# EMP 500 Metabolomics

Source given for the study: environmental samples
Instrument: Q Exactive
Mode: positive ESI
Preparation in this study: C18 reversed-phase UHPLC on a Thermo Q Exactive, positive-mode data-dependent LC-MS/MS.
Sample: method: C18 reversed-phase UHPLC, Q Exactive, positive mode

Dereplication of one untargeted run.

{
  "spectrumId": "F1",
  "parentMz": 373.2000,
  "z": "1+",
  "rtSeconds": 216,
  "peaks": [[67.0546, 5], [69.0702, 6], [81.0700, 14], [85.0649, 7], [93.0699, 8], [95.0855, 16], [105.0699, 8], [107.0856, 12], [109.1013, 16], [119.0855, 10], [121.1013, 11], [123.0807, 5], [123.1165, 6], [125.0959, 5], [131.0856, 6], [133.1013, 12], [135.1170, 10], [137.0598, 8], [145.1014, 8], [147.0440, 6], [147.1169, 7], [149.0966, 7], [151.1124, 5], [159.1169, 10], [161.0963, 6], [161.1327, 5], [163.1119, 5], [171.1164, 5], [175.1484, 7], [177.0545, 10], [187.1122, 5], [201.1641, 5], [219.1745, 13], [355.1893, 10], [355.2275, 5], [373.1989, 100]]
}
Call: Ion formula probably C22H29O5+.

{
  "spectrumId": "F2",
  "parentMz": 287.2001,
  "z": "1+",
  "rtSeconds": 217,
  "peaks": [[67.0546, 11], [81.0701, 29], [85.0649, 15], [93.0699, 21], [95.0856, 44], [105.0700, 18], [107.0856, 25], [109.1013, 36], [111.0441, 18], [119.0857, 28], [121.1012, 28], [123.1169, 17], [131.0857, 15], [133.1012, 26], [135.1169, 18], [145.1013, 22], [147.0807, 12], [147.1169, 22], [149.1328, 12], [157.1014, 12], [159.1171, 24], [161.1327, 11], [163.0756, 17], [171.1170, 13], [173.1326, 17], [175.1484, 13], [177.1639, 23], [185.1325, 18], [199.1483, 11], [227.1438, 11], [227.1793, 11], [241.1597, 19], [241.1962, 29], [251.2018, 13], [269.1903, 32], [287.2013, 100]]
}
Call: Ion formula C19H27O2+; adduct and structure open.

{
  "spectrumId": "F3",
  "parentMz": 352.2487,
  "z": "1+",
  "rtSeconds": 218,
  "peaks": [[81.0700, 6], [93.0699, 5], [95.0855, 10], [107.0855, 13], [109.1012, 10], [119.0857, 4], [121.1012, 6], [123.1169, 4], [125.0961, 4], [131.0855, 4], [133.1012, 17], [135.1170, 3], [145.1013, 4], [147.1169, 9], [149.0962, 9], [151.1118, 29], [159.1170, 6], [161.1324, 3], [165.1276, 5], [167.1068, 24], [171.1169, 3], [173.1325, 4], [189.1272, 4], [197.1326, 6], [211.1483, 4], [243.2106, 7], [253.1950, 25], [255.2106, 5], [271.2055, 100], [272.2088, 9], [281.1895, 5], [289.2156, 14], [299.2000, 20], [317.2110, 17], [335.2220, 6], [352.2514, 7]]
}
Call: Likely formula C20H30O4 ([M+NH4]+, ion C20H34NO4+).

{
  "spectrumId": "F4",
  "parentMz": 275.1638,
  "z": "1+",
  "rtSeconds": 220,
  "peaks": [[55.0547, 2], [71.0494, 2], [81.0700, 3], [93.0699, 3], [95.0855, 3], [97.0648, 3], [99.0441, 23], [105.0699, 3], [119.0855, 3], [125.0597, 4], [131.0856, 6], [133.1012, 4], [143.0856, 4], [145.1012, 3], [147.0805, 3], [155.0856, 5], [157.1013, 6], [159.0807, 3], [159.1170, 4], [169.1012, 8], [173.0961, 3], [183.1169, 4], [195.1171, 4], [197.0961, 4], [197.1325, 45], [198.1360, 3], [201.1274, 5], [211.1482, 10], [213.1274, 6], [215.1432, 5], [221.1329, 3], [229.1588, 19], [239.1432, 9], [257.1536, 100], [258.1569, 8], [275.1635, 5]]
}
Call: Ion formula C17H23O3+; adduct and structure open.

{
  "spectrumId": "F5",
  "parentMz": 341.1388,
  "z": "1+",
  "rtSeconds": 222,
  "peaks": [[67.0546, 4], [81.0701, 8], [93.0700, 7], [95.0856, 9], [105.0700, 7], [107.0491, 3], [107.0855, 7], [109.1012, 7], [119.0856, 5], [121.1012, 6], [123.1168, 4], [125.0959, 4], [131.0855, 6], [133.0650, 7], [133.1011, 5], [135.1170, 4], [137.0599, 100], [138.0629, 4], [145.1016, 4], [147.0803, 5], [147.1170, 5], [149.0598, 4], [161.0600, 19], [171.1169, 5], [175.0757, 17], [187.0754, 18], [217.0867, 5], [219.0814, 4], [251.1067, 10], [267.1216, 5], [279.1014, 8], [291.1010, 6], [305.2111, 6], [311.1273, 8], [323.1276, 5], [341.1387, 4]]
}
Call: Ion formula C20H21O5+; adduct and structure open.

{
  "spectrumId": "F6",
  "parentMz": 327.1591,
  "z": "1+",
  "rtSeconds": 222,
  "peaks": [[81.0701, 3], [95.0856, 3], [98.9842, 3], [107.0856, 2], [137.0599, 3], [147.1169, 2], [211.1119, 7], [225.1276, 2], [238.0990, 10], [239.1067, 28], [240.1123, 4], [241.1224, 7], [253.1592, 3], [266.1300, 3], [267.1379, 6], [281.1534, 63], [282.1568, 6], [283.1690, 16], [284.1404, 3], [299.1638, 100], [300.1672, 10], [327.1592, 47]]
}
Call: Ion formula C20H23O4+; adduct and structure open.

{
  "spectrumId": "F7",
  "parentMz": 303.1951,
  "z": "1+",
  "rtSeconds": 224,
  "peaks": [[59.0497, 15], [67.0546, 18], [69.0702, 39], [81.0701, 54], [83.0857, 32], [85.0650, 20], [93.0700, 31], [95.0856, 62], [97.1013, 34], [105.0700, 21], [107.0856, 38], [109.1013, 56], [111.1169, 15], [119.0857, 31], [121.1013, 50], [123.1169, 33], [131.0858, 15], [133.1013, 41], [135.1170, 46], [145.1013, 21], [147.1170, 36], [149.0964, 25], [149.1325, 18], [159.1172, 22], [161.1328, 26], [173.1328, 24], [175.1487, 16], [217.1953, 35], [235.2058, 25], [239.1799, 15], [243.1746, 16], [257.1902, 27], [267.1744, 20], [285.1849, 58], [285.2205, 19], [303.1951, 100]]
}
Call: Ion formula C19H27O3+; adduct and structure open.

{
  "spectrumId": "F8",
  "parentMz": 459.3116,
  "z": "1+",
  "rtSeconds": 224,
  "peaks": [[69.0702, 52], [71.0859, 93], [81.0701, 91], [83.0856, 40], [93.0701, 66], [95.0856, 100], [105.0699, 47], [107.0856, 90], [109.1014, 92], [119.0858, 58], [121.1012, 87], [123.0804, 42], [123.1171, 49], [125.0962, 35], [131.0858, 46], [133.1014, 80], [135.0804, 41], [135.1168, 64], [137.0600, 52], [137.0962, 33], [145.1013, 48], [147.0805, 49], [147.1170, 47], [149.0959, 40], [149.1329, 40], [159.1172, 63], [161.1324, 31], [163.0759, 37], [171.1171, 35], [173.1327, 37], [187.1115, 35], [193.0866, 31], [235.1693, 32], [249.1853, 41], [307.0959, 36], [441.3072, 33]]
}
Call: Ion formula C28H43O5+; adduct and structure open.

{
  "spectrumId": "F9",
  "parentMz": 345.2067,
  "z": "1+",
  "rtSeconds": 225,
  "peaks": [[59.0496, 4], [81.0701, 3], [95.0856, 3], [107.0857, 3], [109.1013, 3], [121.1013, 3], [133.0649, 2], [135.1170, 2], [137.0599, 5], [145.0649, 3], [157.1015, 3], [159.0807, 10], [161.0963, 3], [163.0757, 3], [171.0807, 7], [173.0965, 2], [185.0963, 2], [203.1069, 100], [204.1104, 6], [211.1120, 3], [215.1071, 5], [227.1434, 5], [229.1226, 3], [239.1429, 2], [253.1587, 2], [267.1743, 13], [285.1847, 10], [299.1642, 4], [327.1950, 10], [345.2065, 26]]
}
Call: Ion formula C21H29O4+; adduct and structure open. Class: Prenol lipids.

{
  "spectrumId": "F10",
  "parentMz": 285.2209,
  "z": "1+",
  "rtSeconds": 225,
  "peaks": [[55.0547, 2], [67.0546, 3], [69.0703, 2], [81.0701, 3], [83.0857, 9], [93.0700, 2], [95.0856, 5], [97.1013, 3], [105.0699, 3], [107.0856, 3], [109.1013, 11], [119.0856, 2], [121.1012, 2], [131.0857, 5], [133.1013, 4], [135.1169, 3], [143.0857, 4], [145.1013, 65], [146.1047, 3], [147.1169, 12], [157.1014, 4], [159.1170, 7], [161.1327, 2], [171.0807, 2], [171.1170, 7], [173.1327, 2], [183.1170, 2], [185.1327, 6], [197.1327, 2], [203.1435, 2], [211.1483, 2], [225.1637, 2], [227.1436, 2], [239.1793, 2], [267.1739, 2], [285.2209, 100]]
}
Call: Ion formula C20H29O+; adduct and structure open.

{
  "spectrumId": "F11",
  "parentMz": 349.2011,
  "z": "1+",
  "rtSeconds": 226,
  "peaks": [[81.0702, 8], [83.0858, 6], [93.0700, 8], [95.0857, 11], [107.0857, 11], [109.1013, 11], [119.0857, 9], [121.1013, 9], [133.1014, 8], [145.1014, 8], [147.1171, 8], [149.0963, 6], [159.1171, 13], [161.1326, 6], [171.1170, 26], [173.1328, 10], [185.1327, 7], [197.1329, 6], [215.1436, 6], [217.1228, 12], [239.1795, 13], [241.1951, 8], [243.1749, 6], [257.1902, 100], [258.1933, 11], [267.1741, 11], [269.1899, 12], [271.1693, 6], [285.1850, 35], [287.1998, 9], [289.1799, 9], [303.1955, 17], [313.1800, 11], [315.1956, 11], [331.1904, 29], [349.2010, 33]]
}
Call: Likely formula C20H28O5 ([M+H]+, ion C20H29O5+).
Chance of each structure for C20H28O5 [M+H]+: Gibberellin A53, C=C1CC23CC1(O)CCC2C1(C)CCCC(C)(C(=O)O)C1C3C(=O)O (0.19); C=C1CC23CC1CCC2C1(CO)CCCC(C)(C(=O)O)C1C3C(=O)O (0.09); C=C1CC23CCC1(O)CC2C1(C)CCCC(C)(C(=O)O)C1C3C(=O)O (0.04); Gibberellin A14, C=C1CC23CC1CCC2C1(C)CCC(O)C(C)(C(=O)O)C1C3C(=O)O (0.04); C=C1CC23CC1CCC2C1(C)CCCC(C)(C(=O)O)C1(O)C3C(=O)O (0.04); something else (0.60)

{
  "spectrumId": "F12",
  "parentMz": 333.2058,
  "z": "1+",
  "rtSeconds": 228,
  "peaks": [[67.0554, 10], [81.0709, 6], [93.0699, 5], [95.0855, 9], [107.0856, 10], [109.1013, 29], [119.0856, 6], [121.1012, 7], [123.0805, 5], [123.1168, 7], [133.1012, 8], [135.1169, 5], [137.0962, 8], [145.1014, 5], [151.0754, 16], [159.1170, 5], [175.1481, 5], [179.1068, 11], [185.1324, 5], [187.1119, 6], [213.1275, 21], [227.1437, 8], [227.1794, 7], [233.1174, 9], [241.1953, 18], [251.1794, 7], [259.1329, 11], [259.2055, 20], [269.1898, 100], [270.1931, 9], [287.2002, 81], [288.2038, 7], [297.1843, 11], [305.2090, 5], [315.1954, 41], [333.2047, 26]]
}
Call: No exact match. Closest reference: 12,15-dihydroxy-7-methyl-8-oxabicyclo[11.3.0]hexadeca-2,10-dien-9-one, CC1CCCC=CC2CC(O)CC2C(O)C=CC(=O)O1 ([M+H-H2O]+ 263.1642), shifted by +70.0419 (+C4H6O). That gives C20H29O4+. Treat the relationship as a lead only.

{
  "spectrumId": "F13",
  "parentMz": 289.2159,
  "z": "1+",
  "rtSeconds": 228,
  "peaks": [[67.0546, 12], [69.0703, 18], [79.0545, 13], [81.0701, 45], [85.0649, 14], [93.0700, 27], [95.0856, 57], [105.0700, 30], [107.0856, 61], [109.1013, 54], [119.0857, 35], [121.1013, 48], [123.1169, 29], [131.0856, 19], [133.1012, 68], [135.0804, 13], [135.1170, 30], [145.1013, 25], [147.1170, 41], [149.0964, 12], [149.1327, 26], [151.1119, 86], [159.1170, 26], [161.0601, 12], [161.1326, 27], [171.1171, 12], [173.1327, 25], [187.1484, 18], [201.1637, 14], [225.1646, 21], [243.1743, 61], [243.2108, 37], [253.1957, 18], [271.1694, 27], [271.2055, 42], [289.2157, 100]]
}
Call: Ion formula C19H29O2+; adduct and structure open.

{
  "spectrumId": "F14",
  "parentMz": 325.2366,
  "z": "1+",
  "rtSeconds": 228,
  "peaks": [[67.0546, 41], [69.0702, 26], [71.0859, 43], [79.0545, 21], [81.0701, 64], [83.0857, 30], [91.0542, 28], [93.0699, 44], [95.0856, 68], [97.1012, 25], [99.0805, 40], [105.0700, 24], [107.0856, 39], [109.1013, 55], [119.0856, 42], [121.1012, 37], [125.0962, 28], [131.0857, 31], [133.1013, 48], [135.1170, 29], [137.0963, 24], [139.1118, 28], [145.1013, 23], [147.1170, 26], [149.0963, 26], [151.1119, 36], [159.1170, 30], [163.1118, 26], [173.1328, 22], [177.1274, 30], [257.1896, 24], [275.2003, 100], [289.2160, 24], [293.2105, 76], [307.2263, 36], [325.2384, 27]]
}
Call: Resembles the [M+H-H2O]+ spectrum of FA 18:2;O3 (m/z 311.2217); the precursor differs by +CH2. That gives C19H33O4+. The formula is firmer than the structure.

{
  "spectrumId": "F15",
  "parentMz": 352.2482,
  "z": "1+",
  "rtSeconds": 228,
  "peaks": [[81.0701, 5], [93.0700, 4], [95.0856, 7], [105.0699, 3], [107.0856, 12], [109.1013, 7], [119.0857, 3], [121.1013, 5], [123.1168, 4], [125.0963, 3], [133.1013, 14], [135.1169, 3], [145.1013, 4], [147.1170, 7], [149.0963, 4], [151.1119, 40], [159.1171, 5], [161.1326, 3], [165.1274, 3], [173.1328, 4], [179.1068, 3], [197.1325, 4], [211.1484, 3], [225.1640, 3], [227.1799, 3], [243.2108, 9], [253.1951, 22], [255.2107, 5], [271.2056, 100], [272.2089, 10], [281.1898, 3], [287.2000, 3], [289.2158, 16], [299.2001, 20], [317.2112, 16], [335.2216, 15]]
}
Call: Likely formula C20H30O4 ([M+NH4]+, ion C20H34NO4+).

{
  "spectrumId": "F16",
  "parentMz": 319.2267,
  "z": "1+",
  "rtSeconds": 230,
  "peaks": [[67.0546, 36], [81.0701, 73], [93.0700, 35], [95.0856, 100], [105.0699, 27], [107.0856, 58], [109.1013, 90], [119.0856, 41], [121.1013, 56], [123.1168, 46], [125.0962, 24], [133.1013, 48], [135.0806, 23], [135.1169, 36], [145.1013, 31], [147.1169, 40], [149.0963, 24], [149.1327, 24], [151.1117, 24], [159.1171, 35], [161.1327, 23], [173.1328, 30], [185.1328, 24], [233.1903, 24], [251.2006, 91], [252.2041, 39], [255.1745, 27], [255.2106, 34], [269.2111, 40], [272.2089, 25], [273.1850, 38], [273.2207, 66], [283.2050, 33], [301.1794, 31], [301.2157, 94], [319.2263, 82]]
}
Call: Ion formula C20H31O3+; adduct and structure open.

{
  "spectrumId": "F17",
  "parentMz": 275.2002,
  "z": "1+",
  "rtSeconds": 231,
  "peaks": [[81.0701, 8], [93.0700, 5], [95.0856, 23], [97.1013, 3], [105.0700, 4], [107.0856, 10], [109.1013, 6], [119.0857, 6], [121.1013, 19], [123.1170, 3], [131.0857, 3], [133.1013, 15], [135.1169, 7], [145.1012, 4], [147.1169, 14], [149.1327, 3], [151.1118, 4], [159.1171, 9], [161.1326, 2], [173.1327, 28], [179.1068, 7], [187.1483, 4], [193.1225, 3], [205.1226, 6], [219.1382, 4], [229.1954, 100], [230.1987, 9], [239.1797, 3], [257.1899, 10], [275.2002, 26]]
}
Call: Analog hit: (5xi,9xi,13alpha)-Pimara-7,15-dien-18-oic acid | C=CC1(C)CCC2C(=CCC3C(C)(C(=O)O)CCCC23C)C1 | [M+H]+ | delta -28.0313 | -C2H4. That gives C18H26O2 ([M+H]+). The link is tentative. May be an in-source fragment of F14.

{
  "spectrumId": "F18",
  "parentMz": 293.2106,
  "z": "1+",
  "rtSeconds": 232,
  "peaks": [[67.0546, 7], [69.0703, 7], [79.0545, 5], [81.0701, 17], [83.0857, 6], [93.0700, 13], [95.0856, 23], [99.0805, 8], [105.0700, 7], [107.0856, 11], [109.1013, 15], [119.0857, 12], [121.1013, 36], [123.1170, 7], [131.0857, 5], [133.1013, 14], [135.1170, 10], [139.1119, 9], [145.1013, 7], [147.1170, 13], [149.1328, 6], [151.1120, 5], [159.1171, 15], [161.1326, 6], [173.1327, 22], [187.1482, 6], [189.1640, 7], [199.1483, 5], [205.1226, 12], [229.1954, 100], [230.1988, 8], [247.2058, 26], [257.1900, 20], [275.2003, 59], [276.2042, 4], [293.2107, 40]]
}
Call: Ion formula C18H29O3+; adduct and structure open.
